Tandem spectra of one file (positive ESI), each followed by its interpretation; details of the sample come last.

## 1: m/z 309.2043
> 71.049 332 C4H7O+
> 81.070 149 C6H9+
> 85.065 135 C5H9O+
> 93.070 157 C7H9+
> 95.086 161 C7H11+
> 99.044 999 C5H7O2+
> 99.080 158 C6H11O+
> 107.086 204 C8H11+
> 109.065 161 C7H9O+
> 109.101 221 C8H13+
> 119.086 116 C9H11+
> 121.101 148
> 123.080 234
> 125.096 193
> 127.112 195 C8H15O+
> 133.101 97 C10H13+
> 135.080 117
> 137.096 106 C9H13O+
> 145.101 108 C11H13+
> 149.096 150
> 151.112 97 C10H15O+
> 163.112 118 C11H15O+
> 165.091 104 C10H13O2+
> 193.122 120 C12H17O2+
> 205.123 135 C13H17O2+
> 273.185 182 C18H25O2+ loss of 2 H2O
> 291.195 327 C18H27O3+ loss of H2O
> 309.204 504 C18H29O4+ (precursor)
Interpretation: Composition C18H29O4+; not identified further. Confidence 0.99. RT 180 s.

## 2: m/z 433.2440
> 55.055 104 C4H7+
> 67.055 81 C5H7+
> 69.034 48 C4H5O+
> 79.054 50 C6H7+
> 81.070 51 C6H9+
> 83.086 157 C6H11+
> 93.070 45 C7H9+
> 97.101 576 C7H13+
> 98.104 39
> 107.085 165 C8H11+
> 125.096 792
> 126.099 66
> 135.080 78
> 143.107 44 C8H15O2+
> 153.091 77 C9H13O2+
> 171.102 197 C9H15O3+
> 175.112 74 C12H15O+
> 189.112 631 C9H17O4+
> 190.115 57
> 227.128 999 C12H19O4+
> 228.131 127
> 235.133 190 C14H19O3+
> 236.136 48
> 245.138 500 C12H21O5+
> 246.141 63
> 397.222 125 C21H33O7+ loss of 2 H2O
> 415.233 290 C21H35O8+ loss of H2O
> 416.236 74
Interpretation: Best ion formula, uncertain: C21H37O9+. RT 181 s.

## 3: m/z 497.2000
> 71.049 223 C4H7O+
> 93.070 324 C7H9+
> 95.049 589 C6H7O+
> 95.086 251 C7H11+
> 99.044 391 C5H7O2+
> 105.070 259 C8H9+
> 107.086 354 C8H11+
> 109.065 277 C7H9O+
> 109.101 213 C8H13+
> 117.070 877 C9H9+
> 119.085 208 C9H11+
> 123.080 246
> 125.096 687
> 127.112 251 C8H15O+
> 131.086 314 C10H11+
> 133.101 442 C10H13+
> 147.117 213 C11H15+
> 149.096 242
> 157.101 271 C12H13+
> 163.112 223 C11H15O+
> 165.091 223 C10H13O2+
> 175.112 574 C12H15O+
> 183.102 266 C10H15O3+
> 317.136 275 C16H22NaO5+
> 377.157 571
> 437.178 758 C20H30NaO9+ loss of C2H4O2
> 438.181 206
> 497.197 999 C22H34NaO11+ (precursor)
Interpretation: Likely formula C22H34O11 ([M+Na]+, ion C22H34NaO11+). Confidence 0.96. RT 181 s.

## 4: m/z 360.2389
> 71.049 437 C4H7O+
> 81.070 246 C6H9+
> 83.049 144 C5H7O+
> 85.065 143 C5H9O+
> 93.070 209 C7H9+
> 95.049 129 C6H7O+
> 95.086 354 C7H11+
> 97.065 265 C6H9O+
> 99.044 999 C5H7O2+
> 99.080 135 C6H11O+
> 105.070 122 C8H9+
> 107.085 264 C8H11+
> 109.065 150 C7H9O+
> 109.101 219 C8H13+
> 111.080 138 C7H11O+
> 113.096 194 C7H13O+
> 119.086 147 C9H11+
> 121.101 136
> 123.080 377
> 125.060 124 C7H9O2+
> 125.096 341
> 133.101 158 C10H13+
> 135.117 138 C10H15+
> 137.096 173 C9H13O+
> 141.091 343 C8H13O2+
> 155.107 344 C9H15O2+
> 163.075 128 C10H11O2+
> 209.117 122
Interpretation: Likely formula C18H30O6 ([M+NH4]+, ion C18H34NO6+). Confidence 0.97. RT 181 s.

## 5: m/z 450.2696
> 55.055 50 C4H7+
> 67.054 43 C5H7+
> 69.034 26
> 79.054 25
> 81.070 25
> 83.086 92 C6H11+
> 93.070 24
> 97.101 353 C7H13+
> 98.104 24
> 107.085 96 C8H11+
> 125.096 536
> 126.099 46
> 135.080 54
> 143.107 35
> 153.091 53 C9H13O2+
> 171.101 194 C9H15O3+
> 189.112 406 C9H17O4+
> 190.115 38
> 227.128 999 C12H19O4+
> 228.131 128
> 245.138 437 C12H21O5+
> 246.141 56
> 397.222 137 C21H33O7+ loss of 2 H2O + NH3
> 398.226 34
> 415.232 414 C21H35O8+ loss of H2O + NH3
> 416.236 99
Interpretation: Best ion formula, uncertain: C21H40NO9+. RT 181 s.

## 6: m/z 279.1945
> 71.049 197 C4H7O+
> 71.086 229 C5H11+
> 81.070 417 C6H9+
> 93.070 299 C7H9+
> 95.086 316 C7H11+
> 99.080 306 C6H11O+
> 105.070 220 C8H9+
> 107.085 276 C8H11+
> 109.065 344 C7H9O+
> 109.101 186 C8H13+
> 119.086 199 C9H11+
> 121.101 195
> 123.080 184
> 131.049 165 C9H7O+
> 133.101 226 C10H13+
> 135.080 221
> 145.101 169 C11H13+
> 149.096 166
> 151.112 192 C10H15O+
> 157.101 217
> 163.075 180 C10H11O2+
> 175.112 158 C12H15O+
> 195.138 328 C12H19O2+ loss of C5H8O
> 219.138 376 C14H19O2+ loss of C3H8O
> 237.148 999 C14H21O3+ loss of C3H6
> 238.152 164
> 261.148 567
> 261.185 193 C17H25O2+ loss of H2O
Interpretation: Composition C17H27O3+; not identified further. Confidence 1.00. RT 182 s.

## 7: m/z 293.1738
> 71.049 550 C4H7O+
> 81.070 486 C6H9+
> 93.070 409 C7H9+
> 95.086 650 C7H11+
> 99.044 532 C5H7O2+
> 105.070 306 C8H9+
> 107.086 582 C8H11+
> 109.065 307 C7H9O+
> 109.101 333 C8H13+
> 111.080 370 C7H11O+
> 119.085 418 C9H11+
> 121.101 336
> 123.080 445
> 125.060 731 C7H9O2+
> 125.096 288
> 133.101 342 C10H13+
> 137.096 293 C9H13O+
> 145.101 280 C11H13+
> 147.117 416 C11H15+
> 149.096 559
> 151.112 367 C10H15O+
> 153.091 402 C9H13O2+
> 163.112 470 C11H15O+
> 165.091 369 C10H13O2+
> 183.101 316 C10H15O3+
> 275.164 381 C17H23O3+ loss of H2O
> 275.200 413
> 293.173 999 C17H25O4+ (precursor)
Interpretation: Composition C17H25O4+; not identified further. Confidence 0.99. RT 183 s.

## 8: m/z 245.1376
> 55.055 261 C4H7+
> 57.034 177 C3H5O+
> 67.055 178 C5H7+
> 69.034 72 C4H5O+
> 69.070 100 C5H9+
> 71.049 96 C4H7O+
> 79.054 139 C6H7+
> 81.070 199 C6H9+
> 83.049 74
> 83.086 296 C6H11+
> 93.070 135 C7H9+
> 95.085 119
> 97.101 865 C7H13+
> 107.086 246 C8H11+
> 109.101 97 C8H13+
> 111.081 77 C7H11O+
> 121.101 89
> 123.081 68
> 125.096 999
> 126.100 105
> 135.081 149
> 141.091 80
> 153.091 109 C9H13O2+ loss of C3H8O3
> 171.102 162 C9H15O3+ loss of C3H6O2
> 189.112 719 C9H17O4+ loss of C3H4O
> 190.116 89
> 227.127 243
> 245.137 850 C12H21O5+ (precursor)
Interpretation: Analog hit: Diethyl 2-methyl-3-oxosuccinate | CCOC(=O)C(=O)C(C)C(=O)OCC | [M+H]+ | delta +42.0470 | +C3H6. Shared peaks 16, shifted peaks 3. Formula C12H20O5, [M+H]+. The link is tentative. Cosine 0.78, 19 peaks. Possibly an in-source product of scan 2. RT 184 s.

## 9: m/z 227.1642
> 67.055 256 C5H7+
> 71.049 742 C4H7O+
> 81.070 299 C6H9+
> 83.086 217 C6H11+
> 85.065 238 C5H9O+
> 93.070 345 C7H9+
> 95.086 324 C7H11+
> 97.065 523 C6H9O+
> 97.101 426
> 99.044 778 C5H7O2+
> 99.080 339
> 107.086 431 C8H11+
> 109.101 999 C8H13+
> 111.080 270 C7H11O+
> 121.101 311
> 123.080 931
> 125.096 735
> 127.112 383 C8H15O+
> 133.101 454 C10H13+ loss of C3H10O3
> 135.080 272
> 149.133 292 C11H17+ loss of C2H6O3
> 151.112 778 C10H15O+ loss of C3H8O2
> 153.091 242 C9H13O2+ loss of C4H10O
> 167.143 296 C11H19O+ loss of C2H4O2
> 173.133 313 C13H17+ loss of 3 H2O
> 189.112 242
> 191.143 359 C13H19O+ loss of 2 H2O
> 209.154 803 C13H21O2+ loss of H2O
Interpretation: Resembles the [M+H]+ spectrum of 7-methylidene-10-oxo-4-propan-2-ylundec-5-enoic acid (C=C(C=CC(CCC(=O)O)C(C)C)CCC(C)=O, m/z 253.1798); the precursor differs by -C2H2. 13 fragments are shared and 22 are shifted. Ion C13H23O3+, neutral C13H22O3. Treat the relationship as a lead only. RT 184 s.

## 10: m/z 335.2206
> 71.049 50 C4H7O+
> 81.070 83 C6H9+
> 83.049 48 C5H7O+
> 83.086 56 C6H11+
> 85.065 74 C5H9O+
> 93.070 84 C7H9+
> 95.049 45 C6H7O+
> 95.086 101 C7H11+
> 97.065 47 C6H9O+
> 99.044 99 C5H7O2+
> 99.081 52
> 105.070 53 C8H9+
> 107.086 91 C8H11+
> 109.065 63 C7H9O+
> 109.101 54 C8H13+
> 111.080 59 C7H11O+
> 119.086 58 C9H11+
> 121.101 72
> 123.080 75
> 125.096 106
> 129.091 102
> 133.101 54 C10H13+
> 135.080 49
> 141.091 49
> 145.101 49 C11H13+
> 149.096 49
> 317.211 48 C20H29O3+ loss of H2O
> 335.220 999 C20H31O4+ (precursor)
Interpretation: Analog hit: FA 18:3;O2 | [M+H-H2O]+ | delta +42.0106 | +C2H2O. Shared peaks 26, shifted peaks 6. That gives C20H31O4+. The scaffold is a hypothesis. RT 184 s.

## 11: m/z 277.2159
> 67.055 288 C5H7+
> 69.070 200 C5H9+
> 79.054 264 C6H7+
> 81.070 463 C6H9+
> 83.086 147 C6H11+
> 85.065 133 C5H9O+
> 91.054 158 C7H7+
> 93.070 584 C7H9+
> 95.086 475 C7H11+
> 99.044 150 C5H7O2+
> 99.080 144 C6H11O+
> 105.070 226 C8H9+
> 107.086 578 C8H11+
> 109.065 165 C7H9O+
> 109.101 282 C8H13+
> 111.080 260 C7H11O+
> 119.085 262 C9H11+
> 121.101 513
> 123.080 144
> 125.060 152 C7H9O2+
> 133.101 321 C10H13+
> 135.117 545 C10H15+
> 145.101 167 C11H13+
> 147.117 280 C11H15+
> 149.096 152
> 149.133 381 C11H17+
> 161.133 142 C12H17+
> 277.216 999 C18H29O2+ (precursor)
Interpretation: Composition C18H29O2+; not identified further. Confidence 1.00. RT 185 s.

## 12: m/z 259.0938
> 55.055 41 C4H7+
> 67.055 37 C5H7+
> 69.070 52 C5H9+
> 71.050 34 C4H7O+
> 71.086 40 C5H11+
> 81.070 71 C6H9+
> 83.049 43 C5H7O+
> 85.065 32 C5H9O+
> 93.070 55 C7H9+
> 95.086 67 C7H11+
> 97.065 52 C6H9O+
> 97.101 37 C7H13+
> 99.044 50 C5H7O2+
> 99.080 39 C6H11O+
> 101.060 41 C5H9O2+
> 105.070 35 C8H9+
> 107.086 45 C8H11+
> 109.101 36 C8H13+
> 111.080 33 C7H11O+
> 119.086 32 C9H11+
> 121.101 87
> 125.096 35
> 131.086 31 C10H11+
> 133.101 31 C10H13+
> 139.112 59 C9H15O+
> 145.101 42 C11H13+
> 203.128 37
> 259.094 999 C13H16NaO4+ (precursor)
Interpretation: Likely formula C13H16O4 ([M+Na]+, ion C13H16NaO4+). Confidence 0.90. RT 185 s.

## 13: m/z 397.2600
> 71.049 387 C4H7O+
> 81.070 300 C6H9+
> 83.049 239 C5H7O+
> 93.070 360 C7H9+
> 95.049 236 C6H7O+
> 95.086 397 C7H11+
> 99.044 592 C5H7O2+
> 107.086 448 C8H11+
> 109.065 306 C7H9O+
> 109.101 355 C8H13+
> 111.080 244 C7H11O+
> 119.086 232 C9H11+
> 121.101 269
> 123.080 413
> 125.096 493
> 127.075 242 C7H11O2+
> 127.112 999 C8H15O+
> 133.101 301 C10H13+
> 135.080 232
> 145.101 244 C11H13+
> 147.117 297 C11H15+
> 149.096 259
> 153.091 391 C9H13O2+
> 155.107 791 C9H15O2+
> 165.128 239 C11H17O+
> 183.102 253 C10H15O3+
> 209.117 481 C12H17O3+
> 361.238 304 C22H33O4+ loss of 2 H2O
Interpretation: Composition C22H37O6+; not identified further. This ion alone may not settle the call. Confidence 0.94. RT 186 s.

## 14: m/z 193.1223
> 55.055 103 C4H7+
> 67.055 178 C5H7+
> 79.054 177 C6H7+
> 81.034 999 C5H5O+
> 81.070 189 C6H9+
> 83.086 198 C6H11+
> 91.054 234 C7H7+
> 93.070 248 C7H9+
> 95.049 446 C6H7O+ loss of C6H10O
> 95.086 102 C7H11+ loss of C5H6O2
> 105.070 293 C8H9+ loss of C4H8O2
> 107.049 112 C7H7O+ loss of C5H10O
> 107.086 184 C8H11+ loss of C4H6O2
> 109.065 97 C7H9O+ loss of C5H8O
> 119.086 258 C9H11+ loss of C3H6O2
> 129.070 126 C10H9+ loss of C2H8O2
> 131.086 124 C10H11+ loss of C2H6O2
> 133.065 136 C9H9O+ loss of C3H8O
> 133.101 447 C10H13+ loss of C2H4O2
> 135.044 262 C8H7O2+ loss of C4H10
> 135.080 129
> 135.117 172 C10H15+ loss of C2H2O2
> 147.117 279 C11H15+ loss of CH2O2
> 157.101 148 C12H13+ loss of 2 H2O
> 161.060 123
> 175.112 200 C12H15O+ loss of H2O
> 175.148 128
> 193.122 460 C12H17O2+ (precursor)
Interpretation: Composition C12H17O2+; not identified further. Confidence 1.00. RT 187 s.

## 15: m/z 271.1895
> 55.055 68 C4H7+
> 57.070 37
> 59.050 999 C3H7O+
> 67.055 56 C5H7+
> 69.070 123 C5H9+
> 81.070 143 C6H9+
> 83.086 90 C6H11+
> 85.065 58 C5H9O+
> 91.054 78 C7H7+
> 93.070 282 C7H9+
> 95.049 40
> 95.086 117 C7H11+
> 97.065 41 C6H9O+
> 97.101 84 C7H13+
> 105.070 40
> 107.086 75 C8H11+
> 109.101 72 C8H13+
> 111.080 75 C7H11O+
> 111.117 42 C8H15+
> 119.086 46 C9H11+
> 121.101 59
> 123.117 37
> 133.101 60 C10H13+
> 135.117 43 C10H15+
> 147.117 54 C11H15+
> 151.112 43 C10H15O+
> 217.195 58
> 235.206 41
Interpretation: Likely formula C15H26O4 ([M+H]+, ion C15H27O4+). Confidence 0.92. RT 187 s.

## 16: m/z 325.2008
> 71.049 369 C4H7O+
> 71.086 382 C5H11+
> 81.070 356 C6H9+
> 85.065 326 C5H9O+
> 93.070 412 C7H9+
> 95.086 531 C7H11+
> 99.044 999 C5H7O2+
> 99.080 417 C6H11O+
> 107.086 408 C8H11+
> 109.065 272 C7H9O+
> 109.101 331 C8H13+
> 111.080 324 C7H11O+
> 119.086 302 C9H11+
> 121.101 306
> 123.080 387
> 125.096 495
> 133.101 269 C10H13+
> 135.080 308
> 137.096 325 C9H13O+
> 149.096 436
> 153.091 346 C9H13O2+
> 163.112 312 C11H15O+
> 165.091 263 C10H13O2+
> 167.107 276 C10H15O2+
> 193.122 396 C12H17O2+
> 289.179 548 C18H25O3+ loss of 2 H2O
> 307.189 624 C18H27O4+ loss of H2O
> 325.199 396 C18H29O5+ (precursor)
Interpretation: Composition C18H29O5+; not identified further. Confidence 1.00. RT 188 s.

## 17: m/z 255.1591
> 57.070 112 C4H9+
> 81.070 31
> 83.086 29
> 85.065 23
> 93.070 28
> 95.086 70 C7H11+
> 107.085 39
> 109.101 179 C8H13+
> 111.080 36
> 121.101 22
> 123.117 25
> 125.096 58
> 135.080 47
> 135.117 30
> 137.096 69 C9H13O+
> 139.075 141 C8H11O2+
> 149.133 117 C11H17+
> 151.112 34
> 151.148 117 C11H19+
> 153.091 33
> 167.143 83 C11H19O+ loss of C3H4O3
> 175.148 25
> 191.143 39
> 193.159 37
> 195.138 999 C12H19O2+ loss of C2H4O2
> 196.141 146
> 237.148 28
> 255.159 85 C14H23O4+ (precursor)
Interpretation: Composition C14H23O4+; not identified further. Confidence 0.99. RT 191 s.

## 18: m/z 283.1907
> 67.055 349 C5H7+
> 69.070 216 C5H9+
> 71.049 304 C4H7O+
> 71.086 402 C5H11+
> 81.070 627 C6H9+
> 85.065 254 C5H9O+
> 93.070 397 C7H9+
> 95.086 999 C7H11+
> 97.065 307 C6H9O+
> 99.044 389 C5H7O2+
> 99.080 534 C6H11O+
> 107.086 490 C8H11+
> 109.065 274 C7H9O+
> 109.101 348 C8H13+
> 111.080 216 C7H11O+
> 119.086 213 C9H11+
> 121.101 425
> 123.081 382
> 125.096 338
> 127.075 220 C7H11O2+
> 127.112 255 C8H15O+
> 135.117 253 C10H15+
> 139.075 209 C8H11O2+
> 141.091 236 C8H13O2+
> 149.096 219
> 163.112 213 C11H15O+
> 247.169 240 C16H23O2+ loss of 2 H2O
> 265.180 333 C16H25O3+ loss of H2O
Interpretation: Composition C16H27O4+; not identified further. Confidence 0.99. RT 192 s.

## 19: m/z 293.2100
> 67.055 261 C5H7+
> 71.049 339 C4H7O+
> 81.070 375 C6H9+
> 85.065 275 C5H9O+
> 93.070 417 C7H9+
> 95.049 284 C6H7O+
> 95.086 519 C7H11+
> 99.080 355 C6H11O+
> 105.070 377 C8H9+
> 107.086 624 C8H11+
> 109.065 248 C7H9O+
> 109.101 335 C8H13+
> 119.086 377 C9H11+
> 121.101 298
> 123.080 474
> 125.096 336
> 127.112 479 C8H15O+
> 131.086 245 C10H11+
> 133.101 365 C10H13+
> 137.096 328 C9H13O+
> 147.117 410 C11H15+
> 149.096 454
> 151.112 530 C10H15O+
> 155.107 268 C9H15O2+
> 159.117 247 C12H15+
> 175.148 254 C13H19+
> 275.200 999 C18H27O2+ loss of H2O
> 293.211 641 C18H29O3+ (precursor)
Interpretation: Composition C18H29O3+; not identified further. Confidence 1.00. RT 192 s.

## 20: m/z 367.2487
> 67.055 284 C5H7+
> 71.049 253
> 79.054 245 C6H7+
> 81.070 407 C6H9+
> 85.065 233
> 93.070 401 C7H9+
> 95.086 394 C7H11+
> 99.044 671
> 99.080 231
> 105.070 314 C8H9+
> 107.049 255
> 107.086 458 C8H11+
> 109.065 222 C7H9O+
> 109.101 357 C8H13+
> 119.086 354 C9H11+
> 121.101 280
> 123.080 289
> 125.096 335
> 133.101 383 C10H13+
> 137.096 304 C9H13O+
> 145.101 231 C11H13+
> 147.117 276 C11H15+
> 149.096 423
> 151.112 239 C10H15O+
> 163.112 279 C11H15O+
> 275.200 999 C18H27O2+ loss of C3H8O3
> 276.203 221
> 349.238 245 C21H33O4+ loss of H2O
Interpretation: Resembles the [M+H-H2O]+ spectrum of FA 18:2;O3 (m/z 311.2217); the precursor differs by +C3H4O. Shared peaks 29, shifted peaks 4. That gives C21H35O5+. The link is tentative. RT 193 s.

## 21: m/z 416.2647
> 55.055 177 C4H7+
> 67.055 158 C5H7+
> 71.049 169 C4H7O+
> 81.070 220 C6H9+
> 83.049 131 C5H7O+
> 83.086 212 C6H11+
> 85.065 278 C5H9O+
> 93.070 203 C7H9+
> 95.086 205 C7H11+
> 97.101 276 C7H13+
> 99.044 999 C5H7O2+
> 101.060 331 C5H9O2+
> 105.070 133 C8H9+
> 107.086 217 C8H11+
> 109.101 199 C8H13+
> 111.081 141 C7H11O+
> 113.060 280 C6H9O2+
> 125.096 393
> 129.055 152 C6H9O3+
> 133.101 374 C10H13+
> 147.117 207 C11H15+
> 151.112 158 C10H15O+
> 157.101 131 C12H13+
> 175.112 466 C12H15O+
> 189.112 275 C9H17O4+
> 193.122 700 C12H17O2+
> 211.133 916 C12H19O3+
> 227.128 177 C12H19O4+
Interpretation: Likely formula C21H34O7 ([M+NH4]+, ion C21H38NO7+). Confidence 0.97. RT 193 s.

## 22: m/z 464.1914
> 71.050 32
> 81.070 46 C6H9+
> 85.065 30
> 89.060 191 C4H9O2+
> 93.070 47 C7H9+
> 95.049 33
> 95.086 58 C7H11+
> 97.065 29
> 99.044 52 C5H7O2+
> 105.034 125 C7H5O+
> 107.086 55 C8H11+
> 109.065 33
> 109.101 43 C8H13+
> 119.086 34
> 121.101 39
> 123.080 46
> 125.096 71
> 133.101 35
> 135.080 37
> 147.117 36
> 149.023 477 C8H5O3+
> 149.060 999 C9H9O2+
> 150.027 33
> 150.063 83
> 155.107 30
> 165.091 29
> 193.086 194 C11H13O3+
> 227.127 29
Interpretation: Likely formula C23H26O9 ([M+NH4]+, ion C23H30NO9+). Confidence 0.94. RT 195 s.
Possible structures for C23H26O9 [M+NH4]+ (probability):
O=C(OCCOCCOC(=O)c1ccccc1C(=O)OCCOCCO)c1ccccc1 (in silico) 0.23
other 0.77

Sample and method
Source: Homo sapiens
Instrument: Q Exactive
Sample: material: oral cavity swab; method: C18 reverse phase, positive ESI, Q Exactive; time: day 5; extract: ethanol-water (9:1)
